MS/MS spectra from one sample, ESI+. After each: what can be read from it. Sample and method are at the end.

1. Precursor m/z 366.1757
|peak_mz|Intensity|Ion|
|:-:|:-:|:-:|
|155.106|999|C9H15O2+|
|137.096|610|C9H13O+|
|173.117|396|C9H17O3+|
|109.101|395|C8H13+|
|119.085|296|C9H11+|
|99.080|281|C6H11O+|
|95.086|134|C7H11+|
|81.070|112|C6H9+|
|114.066|102||
|283.136|98||
Interpretation: Ion C15H28NO9+, likely [M+NH4]+ of C15H24O9; structure open. Confidence 0.94. RT = 2.8 min

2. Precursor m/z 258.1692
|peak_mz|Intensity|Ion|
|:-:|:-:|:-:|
|90.055|999|C3H8NO2+|
|130.050|848|C5H8NO3+|
|133.101|842|C10H13+|
|151.112|478|C10H15O+|
|169.122|455|C10H17O2+|
|109.101|362|C8H13+|
|93.070|317|C7H9+|
|81.070|308|C6H9+|
|107.085|286|C8H11+|
|83.086|284|C6H11+|
Interpretation: Ion formula C13H24NO4+; adduct and structure open. Confidence 0.99. RT = 3.0 min

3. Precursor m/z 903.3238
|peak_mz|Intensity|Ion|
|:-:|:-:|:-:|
|463.157|999|C21H28NaO10+|
|287.125|456|C15H20NaO4+|
|464.160|106||
|151.075|61|C9H11O2+|
|199.021|41|C6H8NaO6+|
|288.128|35||
|265.143|27||
|247.133|26||
Interpretation: Ion C42H56NaO20+, likely [2M+Na]+ of C21H28O10; structure open. Class: Organooxygen compounds. This ion alone may not settle the call. Confidence 0.93. RT = 3.5 min

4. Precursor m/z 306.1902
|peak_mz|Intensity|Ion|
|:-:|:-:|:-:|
|123.053|999||
|288.083|716||
|243.123|476|C12H19O5+|
|123.044|450|C7H7O2+|
|225.113|422|C12H17O4+|
|107.086|414|C8H11+|
|119.085|389|C9H11+|
|61.040|371||
|191.107|343|C12H15O2+|
|161.096|328|C11H13O+|
Interpretation: Ion formula C14H28NO6+; adduct and structure open. This ion alone may not settle the call. Confidence 0.90. RT = 2.6 min

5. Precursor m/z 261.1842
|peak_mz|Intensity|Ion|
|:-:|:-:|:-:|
|261.184|999|C17H25O2+ precursor|
|95.085|724|C7H11+|
|147.117|558|C11H15+|
|107.085|487|C8H11+|
|119.085|476|C9H11+|
|201.164|411|C15H21+|
|105.070|335|C8H9+|
|133.101|333|C10H13+|
|145.101|270|C11H13+|
|149.096|226|C10H13O+|
Interpretation: Ion formula C17H25O2+; adduct and structure open. Confidence 1.00. RT = 3.8 min

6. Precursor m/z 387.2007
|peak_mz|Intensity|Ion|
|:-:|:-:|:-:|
|149.023|999|C8H5O3+|
|193.159|818|C13H21O+|
|85.028|738|C4H5O2+|
|99.080|643|C6H11O+|
|133.101|500|C10H13+|
|137.096|459|C9H13O+|
|114.066|407||
|109.101|382|C8H13+|
|119.085|333|C9H11+|
|175.148|306|C13H19+|
Interpretation: Ion C19H31O8+, likely [M+H]+ of C19H30O8; structure open. Confidence 0.93. RT = 2.9 min

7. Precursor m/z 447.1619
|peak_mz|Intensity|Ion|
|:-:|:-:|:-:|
|271.130|999|C15H20NaO3+|
|235.133|777|C14H19O3+|
|219.138|658|C14H19O2+|
|199.021|483|C6H8NaO6+|
|85.028|348|C4H5O2+|
|237.149|336|C14H21O3+|
|255.160|272|C14H23O4+|
|95.085|242|C7H11+|
|129.055|242|C6H9O3+|
|81.070|239|C6H9+|
Interpretation: Ion C21H28NaO9+, likely [M+Na]+ of C21H28O9; structure open. Confidence 0.98. RT = 3.9 min

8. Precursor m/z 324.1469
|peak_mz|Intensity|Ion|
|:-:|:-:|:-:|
|175.079|999|C8H15O2S+|
|115.075|369|C6H11O2+|
|69.070|327|C5H9+|
|306.136|136|C13H24NO5S+|
|97.065|123|C6H9O+|
|324.147|95|C13H26NO6S+ precursor|
|61.011|92|C2H5S+|
|270.116|88|C13H20NO3S+|
|176.082|62||
|73.065|62|C4H9O+|
Interpretation: Best formula C13H25NO6S as [M+H]+; not identified further. RT = 2.1 min

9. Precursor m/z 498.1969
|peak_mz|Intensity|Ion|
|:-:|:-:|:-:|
|123.044|999|C7H7O2+|
|154.122|586|C9H16NO+|
|200.128|154|C10H18NO3+|
|137.096|145|C9H13O+|
|276.159|111|C16H22NO3+|
|182.117|78|C10H16NO2+|
|165.091|76|C10H13O2+|
|322.164|52|C17H24NO5+|
|95.085|44|C7H11+|
|124.047|30||
Interpretation: Ion C23H32NO11+, likely [M+H]+ of C23H31NO11; structure open. Class: Organooxygen compounds. Confidence 0.97. RT = 3.2 min

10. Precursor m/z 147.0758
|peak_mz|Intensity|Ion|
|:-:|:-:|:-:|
|84.044|999|C4H6NO+|
|130.050|753|C5H8NO3+|
|86.060|162|C4H8NO+|
|100.076|84||
|101.071|66|C4H9N2O+|
|147.077|42|C5H11N2O3+ precursor|
|102.055|39||
|100.047|30||
|105.070|26||
|85.048|24||
Interpretation: Ion formula C5H11N2O3+; adduct and structure open. Class: Carboxylic acids and derivatives. Confidence 1.00. RT = 3.2 min

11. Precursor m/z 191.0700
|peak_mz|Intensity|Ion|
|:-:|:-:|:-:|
|191.070|999|C11H11O3+ precursor|
|163.075|592|C10H11O2+|
|148.052|183|C9H8O2+•|
|133.065|142|C9H9O+|
|145.101|85||
|131.085|77||
|176.047|73|C10H8O3+•|
|160.052|67|C10H8O2+•|
|105.070|64|C8H9+|
|173.096|59||
Interpretation: Ion formula C11H11O3+; adduct and structure open. Confidence 1.00. RT = 3.0 min

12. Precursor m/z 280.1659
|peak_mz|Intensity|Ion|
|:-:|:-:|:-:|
|110.071|999|C5H8N3+|
|156.077|673|C6H10N3O2+|
|144.065|510|C6H10NO3+|
|280.164|288|C14H22N3O3+ precursor|
|84.044|148|C4H6NO+|
|234.160|141|C13H20N3O+|
|169.058|84||
|141.127|80|C9H17O+|
|136.076|77|C8H10NO+|
|262.106|77||
Interpretation: [M+H]+ of FA 8:1 amide of histidine, C14H21N3O3; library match, given at the level the spectrum supports. Belongs to N-acyl amide. RT = 2.6 min

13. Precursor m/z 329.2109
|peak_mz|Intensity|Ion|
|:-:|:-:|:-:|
|149.096|999|C10H13O+|
|122.027|835||
|85.028|744|C4H5O2+|
|164.038|713||
|93.070|306|C7H9+|
|329.213|300|C21H29O3+ precursor|
|121.101|257|C9H13+|
|130.050|248||
|181.068|188||
|118.032|151||
Interpretation: Ion formula C21H29O3+; adduct and structure open. This ion alone may not settle the call. Confidence 0.97. RT = 3.9 min

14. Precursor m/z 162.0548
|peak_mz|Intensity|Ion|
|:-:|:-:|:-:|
|118.065|999|C8H8N+|
|162.055|519|C9H8NO2+ precursor|
|144.044|153|C9H6NO+|
|116.049|57|C8H6N+|
|91.054|51|C7H7+|
|119.068|50||
|134.060|46|C8H8NO+|
|105.033|28||
Interpretation: [M+H]+, C9H7NO2, O=C(O)c1c[nH]c2ccccc12, Indole-3-carboxylic acid [level 2]. Class: Organoheterocyclic compounds / Indoles and derivatives. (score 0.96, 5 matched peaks). RT = 2.4 min

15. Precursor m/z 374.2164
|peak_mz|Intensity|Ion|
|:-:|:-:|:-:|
|263.164|999|C16H23O3+|
|281.174|529|C16H25O4+|
|356.206|453|C18H30NO6+|
|85.028|439|C4H5O2+|
|298.200|412|C16H28NO4+|
|235.169|321|C15H23O2+|
|148.004|301||
|299.183|257||
|310.200|247|C17H28NO4+|
|81.070|233|C6H9+|
Interpretation: Ion C18H32NO7+, likely [M+H]+ of C18H31NO7; structure open. Confidence 0.76. RT = 3.9 min

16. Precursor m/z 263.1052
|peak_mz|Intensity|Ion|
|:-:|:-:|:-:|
|100.076|999|C5H10NO+|
|72.045|272|C3H6NO+|
|118.032|191|C4H8NOS+|
|134.063|157|C5H12NOS+|
|76.022|138|C2H6NS+|
|146.027|126|C5H8NO2S+|
|88.039|65|C3H6NO2+|
|130.050|51|C5H8NO3+|
|118.086|30||
|112.039|26||
Interpretation: Ion C10H19N2O4S+, likely [M+H]+ of C10H18N2O4S; structure open. Class: Carboxylic acids and derivatives. Confidence 1.00. RT = 2.9 min.
Structure candidates for C10H18N2O4S [M+H]+, most likely first: 2-acetamido-3-(diethylcarbamoylsulfanyl)propanoic acid, CCN(CC)C(=O)SCC(NC(C)=O)C(=O)O (0.39); other (0.61)

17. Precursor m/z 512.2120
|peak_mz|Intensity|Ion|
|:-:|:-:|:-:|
|137.060|999|C8H9O2+|
|154.123|175|C9H16NO+|
|200.128|144|C10H18NO3+|
|137.096|66|C9H13O+|
|290.175|55|C17H24NO3+|
|182.117|49|C10H16NO2+|
|212.128|48|C11H18NO3+|
|165.091|44|C10H13O2+|
|138.063|34||
|335.137|32||
Interpretation: Ion C24H34NO11+, likely [M+H]+ of C24H33NO11; structure open. Class: Organooxygen compounds. Confidence 0.95. RT = 3.3 min

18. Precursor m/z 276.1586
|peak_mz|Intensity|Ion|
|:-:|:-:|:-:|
|276.159|999|C16H22NO3+ precursor|
|123.044|326|C7H7O2+|
|86.096|238|C5H12N+|
|138.091|113|C8H12NO+|
|112.076|81|C6H10NO+|
|154.123|80|C9H16NO+|
|95.085|60|C7H11+|
|149.060|54|C9H9O2+|
|81.070|52|C6H9+|
|69.070|46|C5H9+|
Interpretation: Ion formula C16H22NO3+; adduct and structure open. Confidence 1.00. RT = 3.5 min

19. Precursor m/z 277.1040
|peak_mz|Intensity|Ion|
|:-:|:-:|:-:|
|259.094|999|C13H16NaO4+|
|277.104|417|C13H18NaO5+ precursor|
|177.091|184|C11H13O2+|
|223.096|155|C12H15O4+|
|109.101|151|C8H13+|
|95.085|145|C7H11+|
|135.117|143|C10H15+|
|231.112|136||
|93.070|130|C7H9+|
|205.086|127|C12H13O3+|
Interpretation: Ion C13H18NaO5+, likely [M+Na]+ of C13H18O5; structure open. Confidence 0.97. RT = 3.0 min

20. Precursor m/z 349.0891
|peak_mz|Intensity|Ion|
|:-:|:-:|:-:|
|199.021|999|C6H8NaO6+|
|162.022|518||
|130.050|504||
|191.107|377|C12H15O2+|
|209.117|342|C12H17O3+|
|349.089|317|C15H18NaO8+ precursor|
|181.011|313|C6H6NaO5+|
|173.057|292|C9H10NaO2+|
|107.085|280|C8H11+|
|163.112|275|C11H15O+|
Interpretation: Ion C15H18NaO8+, likely [M+Na]+ of C15H18O8; structure open. Class: Organooxygen compounds. Confidence 0.98. RT = 3.0 min

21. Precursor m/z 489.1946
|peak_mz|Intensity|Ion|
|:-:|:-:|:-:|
|149.060|999|C9H9O2+|
|277.143|784|C16H21O4+|
|123.044|675|C7H7O2+|
|259.132|519|C16H19O3+|
|163.075|464|C10H11O2+|
|241.122|416|C16H17O2+|
|103.039|144|C4H7O3+|
|231.138|124|C15H19O2+|
|175.075|116|C11H11O2+|
|278.146|116||
Interpretation: Ion C22H33O12+, likely [M+H]+ of C22H32O12; structure open. Confidence 0.97. RT = 2.8 min

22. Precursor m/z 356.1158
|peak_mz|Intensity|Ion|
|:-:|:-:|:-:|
|276.159|999|C16H22NO3+|
|85.028|346|C4H5O2+|
|86.096|174|C5H12N+|
|180.102|146|C10H14NO2+|
|356.115|109|C16H22NO6S+ precursor|
|123.044|108|C7H7O2+|
|81.070|104|C6H9+|
|135.117|93|C10H15+|
|60.081|88|C3H10N+|
|95.086|77|C7H11+|
Interpretation: Ion C16H22NO6S+, likely [M+H]+ of C16H21NO6S; structure open. Class: Organic sulfuric acids and derivatives. Confidence 0.96. RT = 3.7 min

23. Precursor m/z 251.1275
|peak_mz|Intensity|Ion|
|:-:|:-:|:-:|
|137.060|999|C8H9O2+|
|147.080|782|C10H11O+|
|193.086|775|C11H13O3+|
|233.117|443|C14H17O3+|
|191.106|424|C12H15O2+|
|205.122|331|C13H17O2+|
|215.107|290|C14H15O2+|
|251.126|280|C14H19O4+ precursor|
|145.101|216|C11H13+|
|151.075|205|C9H11O2+|
Interpretation: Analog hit: artemisinin | CC1CCC2C(C)C(=O)OC3OC4(C)CCC1C32OO4 | [M+H-H2O]+ | delta -14.0157 | -CH2. Ion formula C14H19O4+. The link is tentative. RT = 3.4 min

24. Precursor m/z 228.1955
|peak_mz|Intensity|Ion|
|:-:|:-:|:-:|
|169.122|999|C10H17O2+|
|228.196|231|C13H26NO2+ precursor|
|99.044|115|C5H7O2+|
|85.028|85|C4H5O2+|
|107.085|55|C8H11+|
|73.029|53|C3H5O2+|
|125.096|49|C8H13O+|
|121.101|45|C9H13+|
|149.060|44||
|81.070|44|C6H9+|
Interpretation: Ion C13H26NO2+, likely [M]+ of C13H26NO2; structure open. Class: Organonitrogen compounds. Confidence 0.94. RT = 3.4 min

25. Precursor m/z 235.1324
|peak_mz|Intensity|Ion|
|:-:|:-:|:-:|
|217.122|999|C14H17O2+|
|189.127|707|C13H17O+|
|171.117|657|C13H15+|
|235.133|585|C14H19O3+ precursor|
|217.097|572||
|133.101|476|C10H13+|
|105.070|407|C8H9+|
|199.112|397|C14H15O+|
|175.112|377|C12H15O+|
|119.085|346|C9H11+|
Interpretation: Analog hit: Damsin | C=C1C(=O)OC2C1CCC(C)C1CCC(=O)C12C | [M+H]+ | delta -14.0157 | -CH2. Ion C14H19O3+, neutral C14H18O3. Treat the relationship as a lead only. RT = 2.9 min

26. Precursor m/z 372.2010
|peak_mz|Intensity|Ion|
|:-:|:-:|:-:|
|318.170|999|C18H24NO4+|
|261.148|915|C16H21O3+|
|243.138|793|C16H19O2+|
|85.028|782|C4H5O2+|
|215.143|470|C15H19O+|
|163.075|397|C10H11O2+|
|225.128|329|C16H17O+|
|197.132|322|C15H17+|
|81.070|321|C6H9+|
|279.158|316|C16H23O4+|
Interpretation: Ion formula C18H30NO7+; adduct and structure open. Confidence 0.99. RT = 3.7 min

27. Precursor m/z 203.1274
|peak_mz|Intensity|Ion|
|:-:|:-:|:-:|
|107.085|999|C8H11+|
|125.096|827|C8H13O+|
|167.107|442|C10H15O2+|
|121.101|435|C9H13+|
|79.054|273|C6H7+|
|81.070|266|C6H9+|
|149.096|231|C10H13O+|
|97.101|227|C7H13+|
|185.117|162||
|125.060|162|C7H9O2+|
Interpretation: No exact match. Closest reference: 2-[(2R,5S)-5-[(2S)-2-hydroxybutyl]oxolan-2-yl]propanoic acid, CCC(O)CC1CCC(C(C)C(=O)O)O1 ([M+H]+ 217.1434), shifted by -14.0157 (-CH2). Formula C10H18O4, [M+H]+. Reads as one CH2 fewer (demethylated form or lower homolog). The link is tentative. RT = 2.9 min

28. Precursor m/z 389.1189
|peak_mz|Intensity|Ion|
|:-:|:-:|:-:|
|178.050|999|C9H8NO3+|
|196.060|191|C9H10NO4+|
|150.055|105|C8H8NO2+|
|137.060|96|C8H9O2+|
|179.070|82|C10H11O3+|
|177.054|64|C10H9O3+|
|179.053|46||
|85.028|26||
|197.081|20||
Interpretation: Ion C15H21N2O10+, likely [M+NH4]+ of C15H17NO10; structure open. Confidence 0.97. RT = 2.3 min.
Structure candidates for C15H17NO10 [M+NH4]+, most likely first: COc1ccc2c(c1)OC(OC1OC(C(=O)O)C(O)C(O)C1O)C(=O)N2 (0.50); Cc1ccc2c(c1)OC(OC1OC(C(=O)O)C(O)C(O)C1O)C(=O)N2O (in silico) (0.03); other (0.47)

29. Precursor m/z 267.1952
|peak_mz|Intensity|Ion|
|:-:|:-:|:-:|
|165.091|999|C10H13O2+|
|133.101|957|C10H13+|
|81.070|945|C6H9+|
|249.184|904|C16H25O2+|
|121.101|882|C9H13+|
|109.101|826|C8H13+|
|207.102|802||
|95.085|777|C7H11+|
|145.101|738|C11H13+|
|135.117|736|C10H15+|
Interpretation: Ion C16H27O3+, likely [M+H]+ of C16H26O3; structure open. Confidence 0.84. RT = 3.9 min

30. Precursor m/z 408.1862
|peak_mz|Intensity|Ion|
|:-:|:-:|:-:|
|149.132|999|C11H17+|
|151.112|794|C10H15O+|
|215.128|691|C11H19O4+|
|169.122|441|C10H17O2+|
|133.101|333|C10H13+|
|197.117|262|C11H17O3+|
|93.070|257|C7H9+|
|107.085|240|C8H11+|
|195.138|231|C12H19O2+|
|135.117|206|C10H15+|
Interpretation: Ion C17H30NO10+, likely [M+NH4]+ of C17H26O10; structure open. Confidence 0.97. RT = 3.3 min

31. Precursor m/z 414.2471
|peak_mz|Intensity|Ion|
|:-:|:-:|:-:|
|414.248|999|C21H36NO7+ precursor|
|239.164|916|C14H23O3+|
|237.147|502|C14H21O3+|
|221.154|491|C14H21O2+|
|133.101|432|C10H13+|
|85.028|422|C4H5O2+|
|125.096|391|C8H13O+|
|193.159|337|C13H21O+|
|107.086|285|C8H11+|
|147.117|282|C11H15+|
Interpretation: Ion formula C21H36NO7+; adduct and structure open. Confidence 0.93. RT = 3.5 min

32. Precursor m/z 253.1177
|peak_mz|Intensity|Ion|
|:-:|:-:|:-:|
|105.033|999|C7H5O+|
|166.086|620|C9H12NO2+|
|96.044|331|C5H6NO+|
|84.081|316|C5H10N+|
|128.070|266|C6H10NO2+|
|82.065|223|C5H8N+|
|84.044|152|C4H6NO+|
|106.037|130||
|86.060|121|C4H8NO+|
|211.108|107|C10H15N2O3+|
Interpretation: Ion C12H17N2O4+, likely [M+H]+ of C12H16N2O4; structure open. Class: Carboxylic acids and derivatives. Confidence 0.86. RT = 2.0 min

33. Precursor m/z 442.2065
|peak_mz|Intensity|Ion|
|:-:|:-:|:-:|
|249.148|999|C15H21O3+|
|231.138|898|C15H19O2+|
|230.125|214||
|213.127|178|C15H17O+|
|185.132|135|C14H17+|
|203.106|113|C13H15O2+|
|229.122|111|C15H17O2+|
|109.102|75||
|149.060|74|C9H9O2+|
|232.141|73||
Interpretation: Ion C21H32NO9+, likely [M+NH4]+ of C21H28O9; structure open. Confidence 0.96. RT = 3.9 min

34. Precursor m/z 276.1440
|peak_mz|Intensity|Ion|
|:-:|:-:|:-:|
|223.096|999|C12H15O4+|
|181.086|998|C10H13O3+|
|241.107|845|C12H17O5+|
|177.091|631|C11H13O2+|
|163.075|625|C10H11O2+|
|205.086|574|C12H13O3+|
|159.080|573|C11H11O+|
|135.080|351|C9H11O+|
|187.075|334|C12H11O2+|
|120.081|313||
Interpretation: Ion formula C12H22NO6+; adduct and structure open. Confidence 0.99. RT = 2.1 min

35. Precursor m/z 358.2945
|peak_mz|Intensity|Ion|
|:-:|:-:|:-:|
|358.296|999|C20H40NO4+ precursor|
|85.028|596|C4H5O2+|
|165.091|103|C10H13O2+|
|60.081|80|C3H10N+|
|95.085|76|C7H11+|
|161.132|72|C12H17+|
|81.070|60|C6H9+|
|137.132|39|C10H17+|
|179.143|35|C12H19O+|
|188.164|32|C10H22NO2+|
Interpretation: Ion formula C20H40NO4+; adduct and structure open. Class: Fatty Acyls. Confidence 0.98. RT = 3.8 min

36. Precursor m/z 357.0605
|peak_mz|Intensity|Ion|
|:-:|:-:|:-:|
|122.027|999|C3H8NO2S+|
|135.047|617|C5H11O2S+|
|164.038|511|C5H10NO3S+|
|130.050|274|C5H8NO3+|
|194.030|237|C6H12NO2S2+|
|81.001|227|CH5O2S+|
|228.018|129|C6H14NO2S3+|
|76.022|108|C2H6NS+|
|118.032|94|C4H8NOS+|
|88.039|94|C3H6NO2+|
Interpretation: Ion C11H21N2O5S3+, likely [M+H]+ of C11H20N2O5S3; structure open. Class: Carboxylic acids and derivatives. Confidence 0.96. RT = 2.3 min.
Structure candidates for C11H20N2O5S3 [M+H]+, most likely first: CC(=O)NC(CSC(=S)NCCCCS(C)(=O)=O)C(=O)O (in silico) (0.16); other (0.84)

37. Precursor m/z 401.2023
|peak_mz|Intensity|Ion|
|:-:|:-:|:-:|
|86.096|999|C5H12N+|
|116.071|515|C5H10NO2+|
|209.081|233|C11H13O4+|
|225.110|223|C10H15N3O3+•|
|149.060|181|C9H9O2+|
|114.066|146|C4H8N3O+|
|208.060|124|C10H10NO4+|
|70.065|104|C4H8N+|
|258.144|97|C11H20N3O4+|
|103.039|96|C4H7O3+|
Interpretation: Ion C17H29N4O7+, likely [M+H]+ of C17H28N4O7; structure open. Confidence 0.96. RT = 2.2 min

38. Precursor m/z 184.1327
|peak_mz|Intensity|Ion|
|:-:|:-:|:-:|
|114.128|999|C7H16N+|
|126.091|515|C7H12NO+|
|125.107|135||
|138.091|80|C8H12NO+|
|143.118|71||
|109.065|49|C7H9O+|
|100.076|41|C5H10NO+|
|107.085|37||
|156.138|37||
|115.131|35||
Interpretation: Ion formula C10H18NO2+; adduct and structure open. Confidence 0.99. RT = 3.8 min.
Structure candidates for C10H19NO3 [M+H-H2O]+, most likely first: N-Acetylaminooctanoic acid, CCCCCCC(NC(C)=O)C(=O)O (0.29); other (0.71)

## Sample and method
Sample origin: Homo sapiens
Mass spectrometer: Q Exactive
This injection: clinical group: type 1 diabetes, overweight; material: urine; method: C18 RP-UHPLC, positive mode, Q Exactive
Title: IIN - Seed Urine Data
Tags: Urine, Diabetes, Human
MassIVE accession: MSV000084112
